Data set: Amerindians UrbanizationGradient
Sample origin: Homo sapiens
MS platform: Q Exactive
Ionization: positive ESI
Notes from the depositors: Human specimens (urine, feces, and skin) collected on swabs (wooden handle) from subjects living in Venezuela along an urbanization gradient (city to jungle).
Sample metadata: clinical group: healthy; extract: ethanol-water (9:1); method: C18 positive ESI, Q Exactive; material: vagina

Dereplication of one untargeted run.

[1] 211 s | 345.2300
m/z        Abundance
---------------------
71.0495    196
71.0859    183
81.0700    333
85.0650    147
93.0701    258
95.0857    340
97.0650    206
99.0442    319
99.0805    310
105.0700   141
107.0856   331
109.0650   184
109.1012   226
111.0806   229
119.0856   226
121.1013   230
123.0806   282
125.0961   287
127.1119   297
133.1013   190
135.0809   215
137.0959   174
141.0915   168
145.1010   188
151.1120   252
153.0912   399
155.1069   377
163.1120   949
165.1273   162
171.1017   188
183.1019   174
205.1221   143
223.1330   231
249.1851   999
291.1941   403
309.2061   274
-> Fragment formulas: 291.1941 C18H27O3+, 249.1851 C16H25O2+, 163.1120 C11H15O+, 153.0912 C9H13O2+. Ion formula C18H33O6+; adduct and structure open. Confidence 0.94.

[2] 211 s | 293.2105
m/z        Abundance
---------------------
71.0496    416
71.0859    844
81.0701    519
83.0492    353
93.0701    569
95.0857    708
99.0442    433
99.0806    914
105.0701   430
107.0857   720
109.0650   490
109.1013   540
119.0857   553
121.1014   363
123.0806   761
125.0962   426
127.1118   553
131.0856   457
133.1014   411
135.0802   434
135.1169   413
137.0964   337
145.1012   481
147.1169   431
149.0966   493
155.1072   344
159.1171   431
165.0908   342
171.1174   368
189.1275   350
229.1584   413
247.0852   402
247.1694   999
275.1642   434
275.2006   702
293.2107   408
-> Main product ions: 247.1694 C16H23O2+, 99.0806 C6H11O+. Ion formula C18H29O3+; adduct and structure open. Confidence 1.00.

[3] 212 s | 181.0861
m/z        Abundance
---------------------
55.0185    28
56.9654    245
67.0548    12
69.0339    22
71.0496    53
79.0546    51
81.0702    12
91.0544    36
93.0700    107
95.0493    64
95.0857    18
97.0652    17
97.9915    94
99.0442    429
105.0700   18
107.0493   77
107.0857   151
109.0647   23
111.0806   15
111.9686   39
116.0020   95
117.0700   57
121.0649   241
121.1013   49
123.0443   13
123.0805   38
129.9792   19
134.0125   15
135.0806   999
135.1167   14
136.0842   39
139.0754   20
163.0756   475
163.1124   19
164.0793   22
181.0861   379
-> Ion formula C10H13O3+; adduct and structure open. Confidence 1.00.

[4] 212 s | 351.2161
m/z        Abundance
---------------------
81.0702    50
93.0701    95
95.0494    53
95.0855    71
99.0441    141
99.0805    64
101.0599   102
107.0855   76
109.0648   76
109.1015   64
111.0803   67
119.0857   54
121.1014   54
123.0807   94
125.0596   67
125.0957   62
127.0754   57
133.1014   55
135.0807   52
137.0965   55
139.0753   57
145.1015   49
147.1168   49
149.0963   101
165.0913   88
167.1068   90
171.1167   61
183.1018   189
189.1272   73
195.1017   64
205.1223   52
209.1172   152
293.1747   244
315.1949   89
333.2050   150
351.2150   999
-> Main product ions: 293.1747 C17H25O4+, 209.1172 C12H17O3+, 183.1018 C10H15O3+. Ion formula C20H31O5+; adduct and structure open. Confidence 1.00.

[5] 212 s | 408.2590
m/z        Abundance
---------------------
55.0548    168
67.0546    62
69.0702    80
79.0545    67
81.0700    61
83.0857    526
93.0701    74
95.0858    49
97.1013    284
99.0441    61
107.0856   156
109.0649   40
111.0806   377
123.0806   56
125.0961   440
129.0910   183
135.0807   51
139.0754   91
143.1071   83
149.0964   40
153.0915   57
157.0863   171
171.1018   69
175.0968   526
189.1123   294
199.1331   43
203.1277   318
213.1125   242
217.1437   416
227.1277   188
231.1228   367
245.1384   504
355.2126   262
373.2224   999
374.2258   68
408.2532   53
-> Assigned ions: 373.2224 C19H33O7+, 245.1384 C12H21O5+, 175.0968 C8H15O4+, 83.0857 C6H11+. Likely formula C19H34O8 ([M+NH4]+, ion C19H38NO8+). Confidence 0.99.

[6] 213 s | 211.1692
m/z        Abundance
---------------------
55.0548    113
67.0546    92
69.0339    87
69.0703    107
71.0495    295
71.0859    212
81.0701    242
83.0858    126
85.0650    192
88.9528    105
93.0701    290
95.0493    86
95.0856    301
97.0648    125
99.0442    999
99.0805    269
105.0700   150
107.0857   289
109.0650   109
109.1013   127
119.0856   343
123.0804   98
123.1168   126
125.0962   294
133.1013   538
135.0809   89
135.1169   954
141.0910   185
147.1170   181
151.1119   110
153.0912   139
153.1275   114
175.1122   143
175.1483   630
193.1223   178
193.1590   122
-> Fragment formulas: 175.1483 C13H19+, 135.1169 C10H15+, 99.0442 C5H7O2+, 95.0856 C7H11+, 93.0701 C7H9+, 71.0495 C4H7O+. Likely formula C13H22O2 ([M+H]+, ion C13H23O2+). Confidence 0.96.

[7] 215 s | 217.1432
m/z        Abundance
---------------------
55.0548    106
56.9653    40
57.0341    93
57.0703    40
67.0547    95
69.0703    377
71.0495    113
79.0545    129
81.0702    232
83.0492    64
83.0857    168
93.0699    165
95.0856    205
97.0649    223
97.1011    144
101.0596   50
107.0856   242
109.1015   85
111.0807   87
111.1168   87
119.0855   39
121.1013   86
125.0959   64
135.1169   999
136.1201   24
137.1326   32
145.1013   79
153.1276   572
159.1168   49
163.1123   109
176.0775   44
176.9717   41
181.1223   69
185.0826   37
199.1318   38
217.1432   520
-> Main product ions: 153.1276 C10H17O+, 135.1169 C10H15+. Ion formula C11H21O4+; adduct and structure open. Confidence 1.00.

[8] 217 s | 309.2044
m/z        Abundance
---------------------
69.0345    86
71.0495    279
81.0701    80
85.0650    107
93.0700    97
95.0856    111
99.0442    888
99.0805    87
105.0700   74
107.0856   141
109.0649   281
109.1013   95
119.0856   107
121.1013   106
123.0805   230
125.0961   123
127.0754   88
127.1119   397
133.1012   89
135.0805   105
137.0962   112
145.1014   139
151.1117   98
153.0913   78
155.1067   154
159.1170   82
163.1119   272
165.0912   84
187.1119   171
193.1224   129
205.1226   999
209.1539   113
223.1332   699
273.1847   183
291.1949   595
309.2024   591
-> No annotation.

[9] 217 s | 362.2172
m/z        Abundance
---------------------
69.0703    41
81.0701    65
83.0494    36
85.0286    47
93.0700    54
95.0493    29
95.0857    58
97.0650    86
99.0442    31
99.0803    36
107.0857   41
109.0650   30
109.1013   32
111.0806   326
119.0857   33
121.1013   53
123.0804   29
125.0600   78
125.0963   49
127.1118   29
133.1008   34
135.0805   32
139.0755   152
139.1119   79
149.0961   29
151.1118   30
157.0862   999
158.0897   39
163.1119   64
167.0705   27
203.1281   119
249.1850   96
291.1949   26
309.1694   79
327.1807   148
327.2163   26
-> Main product ions: 157.0862 C8H13O3+, 111.0806 C7H11O+. Likely formula C17H28O7 ([M+NH4]+, ion C17H32NO7+). Confidence 0.97.
Candidates for C17H28O7 [M+NH4]+, with the chance of each: 0.28 Monic acid A, CC(=CC(=O)O)CC1OCC(CC2OC2C(C)C(C)O)C(O)C1O; 0.72 none of these

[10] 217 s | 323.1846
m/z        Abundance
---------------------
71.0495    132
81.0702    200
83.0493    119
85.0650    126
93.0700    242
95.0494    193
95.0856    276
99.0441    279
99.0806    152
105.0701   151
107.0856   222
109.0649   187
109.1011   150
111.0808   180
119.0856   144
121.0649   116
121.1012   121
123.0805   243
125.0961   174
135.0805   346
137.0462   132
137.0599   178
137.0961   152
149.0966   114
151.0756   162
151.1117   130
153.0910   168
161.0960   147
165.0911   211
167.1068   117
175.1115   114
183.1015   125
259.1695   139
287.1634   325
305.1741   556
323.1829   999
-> No annotation.

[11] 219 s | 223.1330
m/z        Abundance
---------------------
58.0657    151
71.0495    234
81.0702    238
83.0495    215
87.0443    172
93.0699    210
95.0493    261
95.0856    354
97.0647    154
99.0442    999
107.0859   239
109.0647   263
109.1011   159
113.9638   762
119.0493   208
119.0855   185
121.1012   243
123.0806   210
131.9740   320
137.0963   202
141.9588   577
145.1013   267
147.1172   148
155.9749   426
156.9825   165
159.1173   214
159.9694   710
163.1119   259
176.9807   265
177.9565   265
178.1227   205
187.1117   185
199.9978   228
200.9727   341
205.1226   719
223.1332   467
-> Fragment formulas: 205.1226 C13H17O2+, 145.1013 C11H13+, 109.0647 C7H9O+, 99.0442 C5H7O2+, 95.0856 C7H11+, 95.0493 C6H7O+. Ion formula C13H19O3+; adduct and structure open. Confidence 0.91.

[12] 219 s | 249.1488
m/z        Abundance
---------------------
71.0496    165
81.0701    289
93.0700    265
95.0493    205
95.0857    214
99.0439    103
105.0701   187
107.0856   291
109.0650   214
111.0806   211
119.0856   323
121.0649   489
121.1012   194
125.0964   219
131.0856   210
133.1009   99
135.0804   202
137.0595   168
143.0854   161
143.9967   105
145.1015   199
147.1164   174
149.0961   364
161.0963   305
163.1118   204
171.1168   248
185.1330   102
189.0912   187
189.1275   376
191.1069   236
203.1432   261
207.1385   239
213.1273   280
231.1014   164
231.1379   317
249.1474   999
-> Fragments: 189.1275 C13H17O+, 149.0961 C10H13O+, 121.0649 C8H9O+, 119.0856 C9H11+. Ion formula C15H21O3+; adduct and structure open. Confidence 1.00.

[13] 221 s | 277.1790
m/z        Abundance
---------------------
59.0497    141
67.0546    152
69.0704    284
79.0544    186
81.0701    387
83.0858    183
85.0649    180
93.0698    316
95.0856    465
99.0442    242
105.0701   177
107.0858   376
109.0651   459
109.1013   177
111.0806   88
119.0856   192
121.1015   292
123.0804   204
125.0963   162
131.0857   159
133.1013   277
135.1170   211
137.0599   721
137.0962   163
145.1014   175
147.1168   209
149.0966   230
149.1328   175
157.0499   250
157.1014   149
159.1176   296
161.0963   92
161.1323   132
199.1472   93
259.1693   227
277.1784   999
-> Peaks explained: 137.0599 C8H9O2+, 109.0651 C7H9O+, 95.0856 C7H11+, 81.0701 C6H9+. Ion formula C17H25O3+; adduct and structure open. Confidence 1.00.

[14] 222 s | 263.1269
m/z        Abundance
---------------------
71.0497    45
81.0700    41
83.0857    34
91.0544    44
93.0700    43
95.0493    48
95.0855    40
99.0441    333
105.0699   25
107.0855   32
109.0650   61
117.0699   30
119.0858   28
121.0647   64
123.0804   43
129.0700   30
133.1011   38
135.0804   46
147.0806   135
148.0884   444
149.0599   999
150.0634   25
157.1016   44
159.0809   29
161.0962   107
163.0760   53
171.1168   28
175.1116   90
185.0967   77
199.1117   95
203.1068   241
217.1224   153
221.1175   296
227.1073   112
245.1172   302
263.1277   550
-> Fragment formulas: 245.1172 C15H17O3+, 221.1175 C13H17O3+, 149.0599 C9H9O2+, 99.0441 C5H7O2+. Ion formula C15H19O4+; adduct and structure open. Confidence 1.00.

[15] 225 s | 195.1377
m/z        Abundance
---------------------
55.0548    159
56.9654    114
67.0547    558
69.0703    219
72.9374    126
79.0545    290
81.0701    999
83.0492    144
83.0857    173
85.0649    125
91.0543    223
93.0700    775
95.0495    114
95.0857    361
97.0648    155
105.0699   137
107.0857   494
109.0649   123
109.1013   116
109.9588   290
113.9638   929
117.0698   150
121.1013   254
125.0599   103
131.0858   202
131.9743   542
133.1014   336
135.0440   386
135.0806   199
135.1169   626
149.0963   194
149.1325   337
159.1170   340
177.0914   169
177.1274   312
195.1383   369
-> Likely formula C12H18O2 ([M+H]+, ion C12H19O2+). Confidence 0.92.

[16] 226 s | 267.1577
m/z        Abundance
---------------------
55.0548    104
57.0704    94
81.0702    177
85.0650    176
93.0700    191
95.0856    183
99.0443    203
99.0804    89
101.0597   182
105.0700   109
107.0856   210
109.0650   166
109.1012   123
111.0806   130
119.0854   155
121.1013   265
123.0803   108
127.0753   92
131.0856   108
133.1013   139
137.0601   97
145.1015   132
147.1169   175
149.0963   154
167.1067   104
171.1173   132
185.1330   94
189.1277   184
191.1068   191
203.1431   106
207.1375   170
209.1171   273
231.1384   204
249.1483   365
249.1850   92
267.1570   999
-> No annotation.

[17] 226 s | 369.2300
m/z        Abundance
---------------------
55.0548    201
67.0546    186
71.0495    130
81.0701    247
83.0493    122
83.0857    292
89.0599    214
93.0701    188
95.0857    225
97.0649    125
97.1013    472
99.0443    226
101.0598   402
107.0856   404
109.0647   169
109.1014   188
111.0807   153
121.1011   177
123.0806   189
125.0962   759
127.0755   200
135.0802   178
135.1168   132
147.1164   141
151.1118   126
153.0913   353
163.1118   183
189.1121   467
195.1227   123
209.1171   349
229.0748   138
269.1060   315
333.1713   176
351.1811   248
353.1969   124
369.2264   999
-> Fragments: 209.1171 C12H17O3+, 189.1121 C9H17O4+, 153.0913 C9H13O2+, 107.0856 C8H11+, 101.0598 C5H9O2+, 97.1013 C7H13+. Ion formula C20H33O6+; adduct and structure open. Confidence 1.00.

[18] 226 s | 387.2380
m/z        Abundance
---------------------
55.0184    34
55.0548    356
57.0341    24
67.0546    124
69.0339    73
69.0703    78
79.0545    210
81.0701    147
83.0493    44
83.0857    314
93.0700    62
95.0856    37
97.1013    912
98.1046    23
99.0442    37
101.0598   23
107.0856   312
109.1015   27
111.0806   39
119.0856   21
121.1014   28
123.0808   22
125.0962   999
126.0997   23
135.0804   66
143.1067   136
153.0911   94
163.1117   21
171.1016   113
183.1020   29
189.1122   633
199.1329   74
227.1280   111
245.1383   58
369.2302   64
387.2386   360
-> Main product ions: 189.1122 C9H17O4+, 97.1013 C7H13+. Ion formula C20H35O7+; adduct and structure open. Confidence 1.00.
